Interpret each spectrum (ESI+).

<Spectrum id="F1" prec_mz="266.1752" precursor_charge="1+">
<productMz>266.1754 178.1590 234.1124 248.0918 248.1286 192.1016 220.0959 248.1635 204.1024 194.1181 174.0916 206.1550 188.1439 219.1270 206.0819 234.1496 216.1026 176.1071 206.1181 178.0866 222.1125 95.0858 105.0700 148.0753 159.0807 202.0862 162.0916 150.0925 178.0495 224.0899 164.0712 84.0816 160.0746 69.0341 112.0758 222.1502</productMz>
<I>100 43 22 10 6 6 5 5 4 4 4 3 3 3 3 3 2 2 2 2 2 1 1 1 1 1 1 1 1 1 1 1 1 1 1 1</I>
<assignment>"precursor" "C12H20N+ (loss of C3H4O3)" "" "" "" "C11H14NO2+ (loss of C4H10O)" "" "" "C12H14NO2+ (loss of C3H10O)" "C11H16NO2+ (loss of C4H8O)" "" "C13H20NO+ (loss of C2H4O2)" "C13H18N+ (loss of C2H6O3)" "" "" "C14H20NO2+ (loss of CH4O)" "" "C11H14NO+ (loss of C4H10O2)" "C12H16NO2+ (loss of C3H8O)" "" "" "" "" "" "" "" "" "" "" "" "" "" "" "" "" ""</assignment>
</Spectrum>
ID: Composition C15H24NO3+; not identified further. Estimated probability 0.99. Eluted at 137 s.

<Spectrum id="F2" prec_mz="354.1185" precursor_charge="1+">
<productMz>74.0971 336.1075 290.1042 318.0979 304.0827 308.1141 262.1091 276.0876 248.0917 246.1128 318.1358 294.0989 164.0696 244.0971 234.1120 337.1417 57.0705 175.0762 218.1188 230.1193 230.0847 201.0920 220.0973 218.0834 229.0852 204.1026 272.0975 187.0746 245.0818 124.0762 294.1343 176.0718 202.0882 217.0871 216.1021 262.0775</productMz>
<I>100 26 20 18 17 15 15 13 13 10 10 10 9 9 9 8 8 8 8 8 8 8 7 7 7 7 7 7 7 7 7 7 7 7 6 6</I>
<assignment>"C4H12N+" "" "C15H16NO5+ (loss of CH2O2 + H2O)" "C16H16NO6+ (loss of 2 H2O)" "C15H14NO6+ (loss of CH6O2)" "C15H18NO6+ (loss of CH2O2)" "C14H16NO4+ (loss of C2H4O4)" "C14H14NO5+ (loss of C2H6O3)" "C13H14NO4+" "C14H16NO3+" "" "C14H16NO6+ (loss of C2H4O2)" "" "C14H14NO3+" "" "" "C4H9+" "C11H11O2+" "C13H16NO2+" "C14H16NO2+" "" "C13H13O2+" "C12H14NO3+" "" "" "C12H14NO2+" "" "" "C14H13O4+" "C7H10NO+" "" "C10H10NO2+" "" "C13H13O3+" "C13H14NO2+" ""</assignment>
</Spectrum>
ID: C16H20NO8+; most likely C16H19NO8 as [M+H]+. No structure assigned. Estimated probability 0.84. Eluted at 136 s.

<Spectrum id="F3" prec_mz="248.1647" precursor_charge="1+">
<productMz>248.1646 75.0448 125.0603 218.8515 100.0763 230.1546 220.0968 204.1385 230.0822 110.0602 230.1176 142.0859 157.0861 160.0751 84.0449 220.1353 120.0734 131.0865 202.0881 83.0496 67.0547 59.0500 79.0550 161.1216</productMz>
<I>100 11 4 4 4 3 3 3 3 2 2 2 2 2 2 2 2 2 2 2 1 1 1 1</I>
<assignment>"precursor" "C3H7O2+" "C7H9O2+" "" "C5H10NO+" "C15H20NO+ (loss of H2O)" "" "C13H18NO+ (loss of C2H4O)" "" "C6H8NO+" "" "C7H12NO2+" "" "" "C4H6NO+" "" "" "C10H11+" "" "C5H7O+" "C5H7+" "C3H7O+" "C6H7+" ""</assignment>
</Spectrum>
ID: Composition C15H22NO2+; not identified further. Estimated probability 1.00. Eluted at 119 s.

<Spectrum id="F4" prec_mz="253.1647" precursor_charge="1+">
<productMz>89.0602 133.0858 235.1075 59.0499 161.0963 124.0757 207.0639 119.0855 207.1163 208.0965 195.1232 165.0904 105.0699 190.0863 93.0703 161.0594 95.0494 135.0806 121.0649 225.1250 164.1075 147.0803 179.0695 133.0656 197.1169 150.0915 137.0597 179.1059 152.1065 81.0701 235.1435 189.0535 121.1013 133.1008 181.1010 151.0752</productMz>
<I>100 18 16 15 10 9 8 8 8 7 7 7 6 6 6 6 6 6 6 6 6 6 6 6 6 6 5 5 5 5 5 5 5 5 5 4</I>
<assignment>"C4H9O2+" "C6H13O3+" "" "C3H7O+" "" "" "" "C9H11+" "" "" "C8H19O5+ (loss of C3H6O)" "" "C8H9+" "" "C7H9+" "" "C6H7O+" "C9H11O+" "C8H9O+" "" "" "" "" "C9H9O+" "" "" "C8H9O2+" "" "" "C6H9+" "" "" "C9H13+" "C10H13+" "" "C9H11O2+"</assignment>
</Spectrum>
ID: C11H25O6+; most likely C11H24O6 as [M+H]+. No structure assigned. Likely class: Organooxygen compounds. Estimated probability 0.96. Eluted at 136 s.
Candidates for C11H24O6 [M+H]+, with the chance of each: CC(CO)OCCOCCOCCOCCO (in silico), p=0.07; OCCCOCCOCCOCCOCCO (in silico), p=0.03; none of these, p=0.90

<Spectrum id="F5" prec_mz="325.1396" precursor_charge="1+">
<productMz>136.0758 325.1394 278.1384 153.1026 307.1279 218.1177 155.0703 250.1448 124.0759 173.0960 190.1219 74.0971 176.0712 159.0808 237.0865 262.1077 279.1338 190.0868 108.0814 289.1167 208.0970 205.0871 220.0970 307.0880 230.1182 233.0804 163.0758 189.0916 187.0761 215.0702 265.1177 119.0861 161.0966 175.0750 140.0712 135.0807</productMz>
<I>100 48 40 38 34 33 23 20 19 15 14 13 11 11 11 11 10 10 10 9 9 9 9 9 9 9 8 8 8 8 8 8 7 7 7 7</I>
<assignment>"C8H10NO+" "precursor" "" "C8H13N2O+" "" "C13H16NO2+" "C8H11O3+" "C14H20NO3+ (loss of CHNO3)" "C7H10NO+" "C12H13O+" "" "C4H12N+" "C10H10NO2+" "C11H11O+" "" "C14H16NO4+ (loss of CH5NO2)" "" "C11H12NO2+" "C7H10N+" "" "C11H14NO3+" "C12H13O3+" "C12H14NO3+" "" "C14H16NO2+ (loss of CH5NO4)" "" "C10H11O2+" "C12H13O2+" "C12H11O2+" "C13H11O3+" "" "C9H11+" "C11H13O+" "C11H11O2+" "C7H10NO2+" "C9H11O+"</assignment>
</Spectrum>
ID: Composition C15H21N2O6+; not identified further. Estimated probability 0.98. Eluted at 116 s.

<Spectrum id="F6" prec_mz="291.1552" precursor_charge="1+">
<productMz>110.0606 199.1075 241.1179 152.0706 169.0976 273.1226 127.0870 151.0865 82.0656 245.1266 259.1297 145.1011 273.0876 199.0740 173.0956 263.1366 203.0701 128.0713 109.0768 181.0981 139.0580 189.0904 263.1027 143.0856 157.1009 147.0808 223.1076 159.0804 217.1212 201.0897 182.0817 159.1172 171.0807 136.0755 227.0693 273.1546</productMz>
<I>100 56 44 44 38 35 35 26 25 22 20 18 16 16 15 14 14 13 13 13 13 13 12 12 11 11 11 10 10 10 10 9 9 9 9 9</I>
<assignment>"C6H8NO+" "C9H15N2O3+ (loss of C3H8O3)" "" "C8H10NO2+" "C8H13N2O2+" "C12H19NO6+•" "C6H11N2O+" "C8H11N2O+" "C5H8N+" "" "C11H19N2O5+ (loss of CH4O)" "C11H13+" "" "" "" "" "" "C6H10NO2+" "C6H9N2+" "C9H13N2O2+" "" "" "" "C11H11+" "" "C10H11O+" "C11H15N2O3+ (loss of CH8O3)" "C11H11O+" "" "" "C9H12NO3+" "" "" "C8H10NO+" "" ""</assignment>
</Spectrum>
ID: C12H23N2O6+; most likely C12H22N2O6 as [M+H]+. No structure assigned. Estimated probability 0.93. Eluted at 108 s.

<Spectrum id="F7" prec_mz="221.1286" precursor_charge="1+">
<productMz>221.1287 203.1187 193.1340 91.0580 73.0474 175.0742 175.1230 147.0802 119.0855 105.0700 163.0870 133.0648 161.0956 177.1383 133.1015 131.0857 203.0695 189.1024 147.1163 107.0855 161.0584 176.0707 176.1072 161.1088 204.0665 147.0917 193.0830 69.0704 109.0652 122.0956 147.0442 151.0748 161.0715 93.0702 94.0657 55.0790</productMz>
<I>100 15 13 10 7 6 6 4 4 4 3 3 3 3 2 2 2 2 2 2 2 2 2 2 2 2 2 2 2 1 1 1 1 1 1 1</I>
<assignment>"precursor" "C12H15N2O+ (loss of H2O)" "C11H17N2O+ (loss of CO)" "" "" "" "C11H15N2+ (loss of CH2O2)" "C10H11O+ (loss of C2H6N2O)" "C9H11+" "C8H9+" "C9H11N2O+ (loss of C3H6O)" "C9H9O+ (loss of C3H8N2O)" "" "C11H17N2+ (loss of CO2)" "C10H13+ (loss of C2H4N2O2)" "C10H11+ (loss of C2H6N2O2)" "" "C11H13N2O+ (loss of CH4O)" "C11H15+ (loss of CH2N2O2)" "C8H11+" "" "C10H10NO2+ (loss of C2H7N)" "C11H14NO+ (loss of CH3NO)" "C10H13N2+ (loss of C2H4O2)" "" "C9H11N2+ (loss of C3H6O2)" "" "C5H9+" "C7H9O+" "" "C9H7O2+ (loss of C3H10N2)" "" "C9H9N2O+ (loss of C3H8O)" "C7H9+" "C6H8N+" ""</assignment>
</Spectrum>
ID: Composition C12H17N2O2+; not identified further. Estimated probability 0.98. Eluted at 103 s.

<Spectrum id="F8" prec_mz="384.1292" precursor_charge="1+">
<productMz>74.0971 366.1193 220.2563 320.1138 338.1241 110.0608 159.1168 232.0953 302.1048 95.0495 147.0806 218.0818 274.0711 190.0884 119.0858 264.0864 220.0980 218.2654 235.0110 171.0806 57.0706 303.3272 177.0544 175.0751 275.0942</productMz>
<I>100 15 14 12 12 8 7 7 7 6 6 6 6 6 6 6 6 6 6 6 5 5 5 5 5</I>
<assignment>"C4H12N+" "C17H20NO8+ (loss of H2O)" "" "C16H18NO6+ (loss of CH2O2 + H2O)" "C16H20NO7+ (loss of CH2O2)" "C6H8NO+" "C12H15+" "" "" "C6H7O+" "C10H11O+" "C12H12NO3+" "C14H12NO5+" "" "C9H11+" "" "C12H14NO3+" "" "" "C12H11O+" "C4H9+" "" "C10H9O3+" "C11H11O2+" ""</assignment>
</Spectrum>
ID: Tentative composition C17H22NO9+. Estimated probability 0.84. Eluted at 107 s.

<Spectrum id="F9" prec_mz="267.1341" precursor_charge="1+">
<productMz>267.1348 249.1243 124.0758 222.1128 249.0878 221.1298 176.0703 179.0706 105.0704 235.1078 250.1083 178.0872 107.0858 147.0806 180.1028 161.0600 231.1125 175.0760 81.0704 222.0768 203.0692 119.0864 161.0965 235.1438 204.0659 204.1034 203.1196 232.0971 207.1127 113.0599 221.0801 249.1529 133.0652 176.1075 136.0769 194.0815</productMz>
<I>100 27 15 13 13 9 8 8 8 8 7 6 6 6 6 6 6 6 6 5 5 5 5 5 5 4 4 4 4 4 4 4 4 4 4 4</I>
<assignment>"precursor" "C13H17N2O3+ (loss of H2O)" "C7H10NO+" "C12H16NO3+ (loss of CH3NO)" "" "C12H17N2O2+ (loss of CH2O2)" "C10H10NO2+ (loss of C3H9NO2)" "C10H11O3+ (loss of C3H8N2O)" "C8H9+" "C12H15N2O3+ (loss of CH4O)" "C13H16NO4+ (loss of NH3)" "C10H12NO2+ (loss of C3H7NO2)" "C8H11+" "C10H11O+" "C10H14NO2+ (loss of C3H5NO2)" "C10H9O2+" "" "C11H11O2+ (loss of C2H8N2O2)" "C6H9+" "C11H12NO4+ (loss of C2H7N)" "" "C9H11+" "C11H13O+" "" "C11H10NO3+ (loss of C2H9NO)" "C12H14NO2+ (loss of CH5NO2)" "" "C13H14NO3+ (loss of H2O + NH3)" "C11H15N2O2+ (loss of C2H4O2)" "C6H9O2+" "" "" "C9H9O+" "C11H14NO+ (loss of C2H5NO3)" "C8H10NO+" "C10H12NO3+ (loss of C3H7NO)"</assignment>
</Spectrum>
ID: Composition C13H19N2O4+; not identified further. Estimated probability 0.94. Eluted at 100 s.

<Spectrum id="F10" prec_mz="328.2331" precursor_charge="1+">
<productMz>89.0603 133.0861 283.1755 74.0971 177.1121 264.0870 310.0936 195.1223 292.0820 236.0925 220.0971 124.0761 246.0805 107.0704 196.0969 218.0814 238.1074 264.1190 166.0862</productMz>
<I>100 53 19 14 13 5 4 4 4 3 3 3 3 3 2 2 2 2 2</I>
<assignment>"C4H9O2+" "C6H13O3+" "C12H27O7+ (loss of C2H7N)" "" "C8H17O4+" "" "" "" "" "" "" "" "" "" "" "" "" "" ""</assignment>
</Spectrum>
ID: C14H34NO7+; most likely C14H30O7 as [M+NH4]+. No structure assigned. Likely class: Organooxygen compounds. Estimated probability 0.91. Eluted at 129 s.
Candidates for C14H30O7 [M+NH4]+, with the chance of each: CCOCCOCCOCCOCCOCCOCCO, p=0.48; CCC(O)COCCOCCOCCOCCOCCO, p=0.03; none of these, p=0.49

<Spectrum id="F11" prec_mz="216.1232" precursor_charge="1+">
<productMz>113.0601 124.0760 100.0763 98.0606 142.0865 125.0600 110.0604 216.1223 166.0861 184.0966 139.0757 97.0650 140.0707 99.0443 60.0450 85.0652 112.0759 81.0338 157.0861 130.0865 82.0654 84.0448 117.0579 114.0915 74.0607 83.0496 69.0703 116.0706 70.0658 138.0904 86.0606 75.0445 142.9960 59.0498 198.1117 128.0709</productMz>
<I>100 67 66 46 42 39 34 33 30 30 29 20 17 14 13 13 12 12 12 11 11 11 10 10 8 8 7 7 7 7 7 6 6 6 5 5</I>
<assignment>"C6H9O2+" "C7H10NO+ (loss of C3H8O3)" "C5H10NO+" "C5H8NO+" "C7H12NO2+ (loss of C3H6O2)" "C7H9O2+ (loss of C3H9NO2)" "C6H8NO+" "precursor" "C9H12NO2+ (loss of CH6O2)" "C9H14NO3+ (loss of CH4O)" "C8H11O2+ (loss of C2H7NO2)" "C6H9O+" "C7H10NO2+ (loss of C3H8O2)" "C5H7O2+" "C2H6NO+" "C5H9O+" "C6H10NO+" "C5H5O+" "C8H13O3+ (loss of C2H5NO)" "C6H12NO2+ (loss of C4H6O2)" "C5H8N+" "C4H6NO+" "C8H7N+•" "C6H12NO+" "C3H8NO+" "C5H7O+" "C5H9+" "C5H10NO2+" "C4H8N+" "" "C4H8NO+" "C3H7O2+" "" "C3H7O+" "" "C6H10NO2+ (loss of C4H8O2)"</assignment>
</Spectrum>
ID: Composition C10H18NO4+; not identified further. Estimated probability 1.00. Eluted at 115 s.

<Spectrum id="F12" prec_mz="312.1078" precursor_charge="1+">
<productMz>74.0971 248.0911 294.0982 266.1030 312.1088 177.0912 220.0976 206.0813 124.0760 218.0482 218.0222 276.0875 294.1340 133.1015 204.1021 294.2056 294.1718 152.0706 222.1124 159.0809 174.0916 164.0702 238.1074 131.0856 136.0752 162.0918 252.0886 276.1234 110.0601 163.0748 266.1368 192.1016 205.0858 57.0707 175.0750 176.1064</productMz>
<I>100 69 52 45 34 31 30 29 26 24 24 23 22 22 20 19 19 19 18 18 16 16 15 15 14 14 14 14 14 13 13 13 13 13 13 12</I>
<assignment>"C4H12N+" "" "C14H16NO6+ (loss of H2O)" "C13H16NO5+ (loss of CH2O2)" "precursor" "C11H13O2+" "C12H14NO3+ (loss of C2H4O4)" "C11H12NO3+" "C7H10NO+" "" "C11H6O5+•" "C14H14NO5+ (loss of 2 H2O)" "" "C10H13+" "C12H14NO2+" "" "" "C8H10NO2+" "C12H16NO3+ (loss of C2H2O4)" "C11H11O+" "C11H12NO+" "C9H10NO2+" "C12H16NO4+ (loss of C2H2O3)" "C10H11+" "C8H10NO+" "C10H12NO+" "" "" "C6H8NO+" "" "" "C11H14NO2+" "C12H13O3+" "C4H9+" "C11H11O2+" ""</assignment>
</Spectrum>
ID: Composition C14H18NO7+; not identified further. Estimated probability 1.00. Eluted at 125 s.

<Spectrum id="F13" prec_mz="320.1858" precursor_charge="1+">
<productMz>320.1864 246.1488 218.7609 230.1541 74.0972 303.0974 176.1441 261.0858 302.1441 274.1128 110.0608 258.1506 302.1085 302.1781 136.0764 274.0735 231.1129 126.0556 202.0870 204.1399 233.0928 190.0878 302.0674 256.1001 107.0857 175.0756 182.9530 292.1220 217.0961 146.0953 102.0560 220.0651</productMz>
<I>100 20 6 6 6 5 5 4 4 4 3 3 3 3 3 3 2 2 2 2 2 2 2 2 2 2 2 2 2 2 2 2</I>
<assignment>"precursor" "C15H20NO2+ (loss of C3H6O2)" "" "C15H20NO+ (loss of C3H6O3)" "C4H12N+" "" "C12H18N+" "" "" "" "C6H8NO+" "C16H20NO2+ (loss of C2H6O2)" "" "" "C8H10NO+" "" "" "C6H8NO2+" "C12H12NO2+" "C13H18NO+" "" "C11H12NO2+" "" "" "C8H11+" "C11H11O2+" "" "" "" "" "C4H8NO2+" ""</assignment>
</Spectrum>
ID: Composition C18H26NO4+; not identified further. Estimated probability 0.96. Eluted at 101 s.

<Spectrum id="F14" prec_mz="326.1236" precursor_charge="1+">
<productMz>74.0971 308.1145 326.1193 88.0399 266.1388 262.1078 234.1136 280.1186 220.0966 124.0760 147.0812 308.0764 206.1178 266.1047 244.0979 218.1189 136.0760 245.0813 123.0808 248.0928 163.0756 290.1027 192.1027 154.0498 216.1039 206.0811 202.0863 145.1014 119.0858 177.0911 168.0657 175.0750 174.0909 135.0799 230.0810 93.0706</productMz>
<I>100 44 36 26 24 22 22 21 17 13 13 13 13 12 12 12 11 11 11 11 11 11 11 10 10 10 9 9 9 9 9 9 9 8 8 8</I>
<assignment>"C4H12N+" "C15H18NO6+ (loss of H2O)" "" "C3H6NO2+" "" "C14H16NO4+ (loss of CH2O2 + H2O)" "C13H16NO3+ (loss of C2H4O4)" "C14H18NO5+ (loss of CH2O2)" "C12H14NO3+" "C7H10NO+" "C10H11O+" "" "C12H16NO2+" "" "C14H14NO3+ (loss of CH6O4)" "C13H16NO2+" "C8H10NO+" "C14H13O4+ (loss of CH7NO3)" "C8H11O+" "C13H14NO4+ (loss of C2H6O3)" "C10H11O2+" "C15H16NO5+ (loss of 2 H2O)" "C11H14NO2+" "C7H8NO3+" "" "C11H12NO3+" "C12H12NO2+" "C11H13+" "C9H11+" "C11H13O2+" "C8H10NO3+" "C11H11O2+" "" "C9H11O+" "C13H12NO3+ (loss of C2H8O4)" "C7H9+"</assignment>
</Spectrum>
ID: C15H20NO7+; most likely C15H19NO7 as [M+H]+. No structure assigned. Estimated probability 0.87. Eluted at 139 s.

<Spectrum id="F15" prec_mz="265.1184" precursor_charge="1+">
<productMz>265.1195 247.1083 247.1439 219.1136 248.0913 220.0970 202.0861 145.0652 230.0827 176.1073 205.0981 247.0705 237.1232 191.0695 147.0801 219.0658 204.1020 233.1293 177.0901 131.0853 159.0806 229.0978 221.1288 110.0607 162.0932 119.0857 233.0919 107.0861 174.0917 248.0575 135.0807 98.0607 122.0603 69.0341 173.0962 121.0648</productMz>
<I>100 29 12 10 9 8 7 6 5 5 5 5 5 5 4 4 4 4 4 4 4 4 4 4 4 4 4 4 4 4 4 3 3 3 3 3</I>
<assignment>"precursor" "C13H15N2O3+ (loss of H2O)" "" "C12H15N2O2+ (loss of CH2O2)" "" "C12H14NO3+ (loss of CH3NO)" "C12H12NO2+ (loss of CH5NO2)" "C10H9O+" "C13H12NO3+ (loss of H2O + NH3)" "C11H14NO+ (loss of C2H3NO3)" "C11H13N2O2+ (loss of C2H4O2)" "" "C12H17N2O3+ (loss of CO)" "" "C10H11O+" "C12H11O4+ (loss of CH6N2)" "C12H14NO2+ (loss of CH3NO2)" "" "" "C10H11+" "C11H11O+" "C13H13N2O2+ (loss of 2 H2O)" "C12H17N2O2+ (loss of CO2)" "C6H8NO+" "" "C9H11+" "C12H13N2O3+ (loss of CH4O)" "C8H11+" "C11H12NO+ (loss of C2H5NO3)" "" "C9H11O+" "C5H8NO+" "C7H8NO+" "C4H5O+" "C12H13O+ (loss of CH4N2O3)" "C8H9O+"</assignment>
</Spectrum>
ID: Composition C13H17N2O4+; not identified further. Estimated probability 0.99. Eluted at 94 s.

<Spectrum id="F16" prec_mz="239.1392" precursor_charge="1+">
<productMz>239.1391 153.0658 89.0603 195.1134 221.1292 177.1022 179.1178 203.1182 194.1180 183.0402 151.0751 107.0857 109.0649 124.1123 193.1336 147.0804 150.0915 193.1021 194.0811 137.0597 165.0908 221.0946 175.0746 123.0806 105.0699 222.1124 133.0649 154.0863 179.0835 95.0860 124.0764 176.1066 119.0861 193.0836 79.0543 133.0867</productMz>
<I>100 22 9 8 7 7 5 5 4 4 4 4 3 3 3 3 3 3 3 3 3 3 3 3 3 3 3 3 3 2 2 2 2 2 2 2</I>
<assignment>"precursor" "C7H9N2O2+ (loss of C5H10O)" "" "C10H15N2O2+ (loss of C2H4O)" "C12H17N2O2+ (loss of H2O)" "C10H13N2O+ (loss of C2H6O2)" "C10H15N2O+ (loss of C2H4O2)" "C12H15N2O+ (loss of 2 H2O)" "C11H16NO2+ (loss of CH3NO)" "" "C9H11O2+ (loss of C3H8N2O)" "C8H11+" "C7H9O+" "C8H14N+" "C11H17N2O+ (loss of CH2O2)" "C10H11O+ (loss of C2H8N2O2)" "C9H12NO+ (loss of C3H7NO2)" "" "C10H12NO3+ (loss of C2H7N)" "C8H9O2+" "C10H13O2+ (loss of C2H6N2O)" "" "" "C8H11O+" "C8H9+" "C12H16NO3+ (loss of NH3)" "C9H9O+" "C8H12NO2+ (loss of C4H7NO)" "" "C7H11+" "C7H10NO+" "C11H14NO+ (loss of CH5NO2)" "C9H11+" "" "C6H7+" ""</assignment>
</Spectrum>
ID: Composition C12H19N2O3+; not identified further. Estimated probability 0.97. Eluted at 128 s.

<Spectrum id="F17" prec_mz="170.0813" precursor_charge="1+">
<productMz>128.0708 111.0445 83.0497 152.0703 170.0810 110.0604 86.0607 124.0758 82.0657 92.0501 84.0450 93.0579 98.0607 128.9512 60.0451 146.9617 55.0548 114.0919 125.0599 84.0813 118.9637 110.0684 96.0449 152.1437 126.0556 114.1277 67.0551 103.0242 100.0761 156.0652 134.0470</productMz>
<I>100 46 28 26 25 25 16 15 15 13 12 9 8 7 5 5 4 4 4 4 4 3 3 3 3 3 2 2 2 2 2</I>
<assignment>"C6H10NO2+ (loss of C2H2O)" "C6H7O2+ (loss of C2H5NO)" "C5H7O+ (loss of C3H5NO2)" "C8H10NO2+ (loss of H2O)" "precursor" "C6H8NO+ (loss of C2H4O2)" "" "" "C5H8N+ (loss of C3H4O3)" "C6H6N+ (loss of C2H6O3)" "" "" "C5H8NO+ (loss of C3H4O2)" "" "" "" "" "" "" "" "" "" "" "" "" "" "C5H7+" "" "C5H10NO+ (loss of C3H2O2)" "" ""</assignment>
</Spectrum>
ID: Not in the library, but it fragments like 2-Acetamidophenol (CC(=O)Nc1ccccc1O) offset by +18.0106 = +H2O. That gives C8H12NO3+. The scaffold is a hypothesis. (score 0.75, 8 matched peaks). Eluted at 102 s.

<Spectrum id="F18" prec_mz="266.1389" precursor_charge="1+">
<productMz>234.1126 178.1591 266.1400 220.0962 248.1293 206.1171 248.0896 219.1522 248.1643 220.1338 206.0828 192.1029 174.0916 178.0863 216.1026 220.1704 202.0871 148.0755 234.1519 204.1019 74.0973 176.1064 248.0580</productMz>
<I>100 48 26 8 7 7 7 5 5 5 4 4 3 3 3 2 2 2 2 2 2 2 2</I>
<assignment>"C13H16NO3+ (loss of CH4O)" "C12H20N+ (loss of C2O4)" "precursor" "" "C14H18NO3+ (loss of H2O)" "" "" "" "" "C13H18NO2+ (loss of CH2O2)" "C11H12NO3+ (loss of C3H8O)" "" "" "" "" "" "" "" "" "" "" "" ""</assignment>
</Spectrum>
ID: Composition C14H20NO4+; not identified further. Estimated probability 1.00. Eluted at 135 s.

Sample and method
Source given for the study: environmental samples
Instrument: Q Exactive HF
Preparation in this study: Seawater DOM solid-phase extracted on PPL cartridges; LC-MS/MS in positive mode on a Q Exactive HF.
Setting: ocean cast 43
Material: seawater dissolved organic matter
Extract: PPL solid-phase extraction
Method: LC-MS/MS positive mode, Q Exactive HF
Project: LC-MS/MS based non-targeted metabolomics from PPL solid-phase-extracted DOM from EXPORTS
